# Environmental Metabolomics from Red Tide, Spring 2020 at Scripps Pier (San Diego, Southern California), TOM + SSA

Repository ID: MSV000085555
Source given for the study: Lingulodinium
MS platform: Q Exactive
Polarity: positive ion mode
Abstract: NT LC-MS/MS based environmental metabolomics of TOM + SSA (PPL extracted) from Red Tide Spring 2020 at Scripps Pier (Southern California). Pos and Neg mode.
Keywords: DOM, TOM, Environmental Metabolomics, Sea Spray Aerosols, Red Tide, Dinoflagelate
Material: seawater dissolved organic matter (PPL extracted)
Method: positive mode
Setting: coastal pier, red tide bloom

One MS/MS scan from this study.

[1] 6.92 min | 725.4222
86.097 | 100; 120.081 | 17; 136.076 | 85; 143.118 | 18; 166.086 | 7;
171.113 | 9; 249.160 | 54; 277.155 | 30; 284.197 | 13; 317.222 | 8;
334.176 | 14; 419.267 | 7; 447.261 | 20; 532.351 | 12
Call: Likely formula C38H56N6O8 ([M+H]+, ion C38H57N6O8+).
Annotated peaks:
  532.351 = C28H46N5O5+
  447.261 = C23H35N4O5+
  419.267 = C22H35N4O4+
  334.176 = C17H24N3O4+
  317.222 = C19H29N2O2+
  284.197 = C14H26N3O3+
  277.155 = C15H21N2O3+
  249.160 = C14H21N2O2+
  171.113 = C8H15N2O2+
  166.086 = C9H12NO2+
  143.118 = C7H15N2O+
  136.076 = C8H10NO+
  86.097 = C5H12N+
